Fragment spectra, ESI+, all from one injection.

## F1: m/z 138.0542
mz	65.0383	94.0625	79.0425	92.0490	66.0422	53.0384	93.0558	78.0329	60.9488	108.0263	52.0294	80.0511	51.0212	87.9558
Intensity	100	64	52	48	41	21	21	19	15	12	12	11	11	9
Composition C7H8NO2+; not identified further. Class: Pyridines and derivatives. Retention 3.1 min.
Assigned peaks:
- 92.0490: C6H6N+ (loss of CH2O2)
- 78.0329: C5H4N+ (loss of C2H4O2)
- 65.0383: C5H5+ (loss of C2H3NO2)
- 53.0384: C4H5+ (loss of C3H3NO2)

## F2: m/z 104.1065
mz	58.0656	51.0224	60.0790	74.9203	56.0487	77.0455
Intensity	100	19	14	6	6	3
Composition C5H14NO+; not identified further. Class: Organonitrogen compounds. Retention 3.1 min.
Assigned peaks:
- 58.0656: C3H8N+ (loss of C2H6O)
- 56.0487: C3H6N+ (loss of C2H8O)

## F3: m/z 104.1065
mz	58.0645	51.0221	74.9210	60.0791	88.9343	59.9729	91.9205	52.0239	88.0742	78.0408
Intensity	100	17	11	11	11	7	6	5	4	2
Composition C5H14NO+; not identified further. Class: Organonitrogen compounds. Retention 3.2 min.
Assigned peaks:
- 88.0742: C4H10NO+ (loss of CH4)
- 58.0645: C3H8N+ (loss of C2H6O)

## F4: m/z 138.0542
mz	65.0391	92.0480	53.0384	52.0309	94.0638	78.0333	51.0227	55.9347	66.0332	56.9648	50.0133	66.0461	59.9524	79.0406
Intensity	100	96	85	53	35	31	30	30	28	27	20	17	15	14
Composition C7H8NO2+; not identified further. Retention 3.2 min.
Assigned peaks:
- 94.0638: C6H8N+ (loss of CO2)
- 92.0480: C6H6N+ (loss of CH2O2)
- 78.0333: C5H4N+ (loss of C2H4O2)
- 66.0332: C4H4N+ (loss of C3H4O2)
- 65.0391: C5H5+ (loss of C2H3NO2)
- 53.0384: C4H5+ (loss of C3H3NO2)
- 51.0227: C4H3+ (loss of C3H5NO2)

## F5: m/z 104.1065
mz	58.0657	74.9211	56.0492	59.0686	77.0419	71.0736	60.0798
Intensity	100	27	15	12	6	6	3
Composition C5H14NO+; not identified further. Retention 3.2 min.
Assigned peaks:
- 58.0657: C3H8N+ (loss of C2H6O)
- 56.0492: C3H6N+ (loss of C2H8O)

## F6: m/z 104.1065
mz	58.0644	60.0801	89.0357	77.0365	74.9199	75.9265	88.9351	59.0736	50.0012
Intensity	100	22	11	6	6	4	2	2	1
Composition C5H14NO+; not identified further. Retention 3.3 min.
Assigned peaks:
- 60.0801: C3H10N+ (loss of C2H4O)
- 58.0644: C3H8N+ (loss of C2H6O)

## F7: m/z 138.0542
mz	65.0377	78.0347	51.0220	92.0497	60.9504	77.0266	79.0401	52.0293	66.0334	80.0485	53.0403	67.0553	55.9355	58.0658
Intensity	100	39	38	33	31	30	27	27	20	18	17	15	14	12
Composition C7H8NO2+; not identified further. Retention 3.2 min.
Assigned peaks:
- 92.0497: C6H6N+ (loss of CH2O2)
- 80.0485: C5H6N+ (loss of C2H2O2)
- 78.0347: C5H4N+ (loss of C2H4O2)
- 67.0553: C5H7+ (loss of C2HNO2)
- 66.0334: C4H4N+ (loss of C3H4O2)
- 65.0377: C5H5+ (loss of C2H3NO2)
- 51.0220: C4H3+ (loss of C3H5NO2)

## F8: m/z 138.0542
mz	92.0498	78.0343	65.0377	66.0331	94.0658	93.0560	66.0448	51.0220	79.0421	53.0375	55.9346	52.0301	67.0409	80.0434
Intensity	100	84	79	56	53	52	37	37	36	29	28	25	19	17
Composition C7H8NO2+; not identified further. Retention 3.2 min.
Assigned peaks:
- 94.0658: C6H8N+ (loss of CO2)
- 92.0498: C6H6N+ (loss of CH2O2)
- 78.0343: C5H4N+ (loss of C2H4O2)
- 66.0331: C4H4N+ (loss of C3H4O2)
- 65.0377: C5H5+ (loss of C2H3NO2)
- 53.0375: C4H5+ (loss of C3H3NO2)
- 51.0220: C4H3+ (loss of C3H5NO2)

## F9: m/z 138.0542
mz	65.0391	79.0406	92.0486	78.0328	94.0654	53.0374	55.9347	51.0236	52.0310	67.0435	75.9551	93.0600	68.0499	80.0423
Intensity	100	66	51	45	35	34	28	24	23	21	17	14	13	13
Composition C7H8NO2+; not identified further. Retention 3.0 min.
Assigned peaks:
- 94.0654: C6H8N+ (loss of CO2)
- 92.0486: C6H6N+ (loss of CH2O2)
- 78.0328: C5H4N+ (loss of C2H4O2)
- 68.0499: C4H6N+ (loss of C3H2O2)
- 65.0391: C5H5+ (loss of C2H3NO2)
- 53.0374: C4H5+ (loss of C3H3NO2)
- 51.0236: C4H3+ (loss of C3H5NO2)

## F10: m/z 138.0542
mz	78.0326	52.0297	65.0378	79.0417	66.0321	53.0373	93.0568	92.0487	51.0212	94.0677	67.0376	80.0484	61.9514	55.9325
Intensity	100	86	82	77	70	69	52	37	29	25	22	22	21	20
Composition C7H8NO2+; not identified further. Retention 3.1 min.
Assigned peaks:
- 92.0487: C6H6N+ (loss of CH2O2)
- 80.0484: C5H6N+ (loss of C2H2O2)
- 78.0326: C5H4N+ (loss of C2H4O2)
- 65.0378: C5H5+ (loss of C2H3NO2)
- 53.0373: C4H5+ (loss of C3H3NO2)

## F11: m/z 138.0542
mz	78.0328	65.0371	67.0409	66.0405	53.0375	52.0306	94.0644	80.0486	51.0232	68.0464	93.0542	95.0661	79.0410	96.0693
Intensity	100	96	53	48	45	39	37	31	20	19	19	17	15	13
Composition C7H8NO2+; not identified further. Retention 3.2 min.
Assigned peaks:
- 94.0644: C6H8N+ (loss of CO2)
- 80.0486: C5H6N+ (loss of C2H2O2)
- 78.0328: C5H4N+ (loss of C2H4O2)
- 65.0371: C5H5+ (loss of C2H3NO2)
- 53.0375: C4H5+ (loss of C3H3NO2)
- 51.0232: C4H3+ (loss of C3H5NO2)

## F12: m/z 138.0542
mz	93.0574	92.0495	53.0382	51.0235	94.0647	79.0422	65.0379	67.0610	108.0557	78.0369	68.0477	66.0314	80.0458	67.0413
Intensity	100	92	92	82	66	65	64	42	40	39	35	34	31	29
Composition C7H8NO2+; not identified further. Retention 3.1 min.
Assigned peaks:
- 94.0647: C6H8N+ (loss of CO2)
- 92.0495: C6H6N+ (loss of CH2O2)
- 65.0379: C5H5+ (loss of C2H3NO2)
- 53.0382: C4H5+ (loss of C3H3NO2)
- 51.0235: C4H3+ (loss of C3H5NO2)

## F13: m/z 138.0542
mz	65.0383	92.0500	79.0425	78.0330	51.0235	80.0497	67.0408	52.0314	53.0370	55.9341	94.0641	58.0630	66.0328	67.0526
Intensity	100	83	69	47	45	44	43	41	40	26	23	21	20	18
Composition C7H8NO2+; not identified further. Class: Pyridines and derivatives. Retention 3.2 min.
Assigned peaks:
- 94.0641: C6H8N+ (loss of CO2)
- 92.0500: C6H6N+ (loss of CH2O2)
- 80.0497: C5H6N+ (loss of C2H2O2)
- 78.0330: C5H4N+ (loss of C2H4O2)
- 66.0328: C4H4N+ (loss of C3H4O2)
- 65.0383: C5H5+ (loss of C2H3NO2)
- 53.0370: C4H5+ (loss of C3H3NO2)
- 51.0235: C4H3+ (loss of C3H5NO2)

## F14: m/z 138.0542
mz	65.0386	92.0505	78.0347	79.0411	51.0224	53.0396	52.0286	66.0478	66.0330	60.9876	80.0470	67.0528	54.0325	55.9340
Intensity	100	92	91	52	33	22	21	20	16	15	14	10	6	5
Composition C7H8NO2+; not identified further. Class: Pyridines and derivatives. Retention 3.1 min.
Assigned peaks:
- 92.0505: C6H6N+ (loss of CH2O2)
- 78.0347: C5H4N+ (loss of C2H4O2)
- 67.0528: C5H7+ (loss of C2HNO2)
- 66.0330: C4H4N+ (loss of C3H4O2)
- 65.0386: C5H5+ (loss of C2H3NO2)
- 53.0396: C4H5+ (loss of C3H3NO2)
- 51.0224: C4H3+ (loss of C3H5NO2)

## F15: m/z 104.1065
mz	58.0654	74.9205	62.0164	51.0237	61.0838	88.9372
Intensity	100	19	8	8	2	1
Composition C5H14NO+; not identified further. Class: Organonitrogen compounds. Retention 3.1 min.
Assigned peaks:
- 58.0654: C3H8N+ (loss of C2H6O)

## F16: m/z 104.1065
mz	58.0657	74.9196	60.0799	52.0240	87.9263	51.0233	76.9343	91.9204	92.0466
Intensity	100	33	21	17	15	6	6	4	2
Composition C5H14NO+; not identified further. Retention 3.1 min.
Assigned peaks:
- 60.0799: C3H10N+ (loss of C2H4O)
- 58.0657: C3H8N+ (loss of C2H6O)

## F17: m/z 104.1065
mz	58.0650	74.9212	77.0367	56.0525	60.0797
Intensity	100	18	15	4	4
Composition C5H14NO+; not identified further. Retention 3.2 min.
Assigned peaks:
- 58.0650: C3H8N+ (loss of C2H6O)

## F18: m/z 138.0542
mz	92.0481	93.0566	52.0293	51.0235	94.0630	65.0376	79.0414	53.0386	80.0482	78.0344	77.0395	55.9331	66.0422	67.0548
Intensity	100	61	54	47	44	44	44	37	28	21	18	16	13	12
Composition C7H8NO2+; not identified further. Class: Pyridines and derivatives. Retention 3.2 min.
Assigned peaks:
- 92.0481: C6H6N+ (loss of CH2O2)
- 80.0482: C5H6N+ (loss of C2H2O2)
- 78.0344: C5H4N+ (loss of C2H4O2)
- 77.0395: C6H5+ (loss of CH3NO2)
- 67.0548: C5H7+ (loss of C2HNO2)
- 65.0376: C5H5+ (loss of C2H3NO2)
- 53.0386: C4H5+ (loss of C3H3NO2)
- 51.0235: C4H3+ (loss of C3H5NO2)

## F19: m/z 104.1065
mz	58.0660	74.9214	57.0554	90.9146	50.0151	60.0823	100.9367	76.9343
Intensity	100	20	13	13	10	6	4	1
Composition C5H14NO+; not identified further. Retention 3.2 min.
Assigned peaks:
- 58.0660: C3H8N+ (loss of C2H6O)

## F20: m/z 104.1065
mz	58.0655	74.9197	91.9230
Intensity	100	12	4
Composition C5H14NO+; not identified further. Class: Organonitrogen compounds. Retention 3.0 min.
Assigned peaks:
- 58.0655: C3H8N+ (loss of C2H6O)

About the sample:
Preparation in this study: Ethanol extracts partitioned with n-BuOH, analysed by UPLC-QTOF-MS/MS (Agilent 6545); pure compounds run as authentic standards.
Study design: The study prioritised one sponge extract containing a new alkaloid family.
Method: UPLC-QTOF MS/MS, Agilent 6545
Run type: standard
Title: Marine Specimens Lab
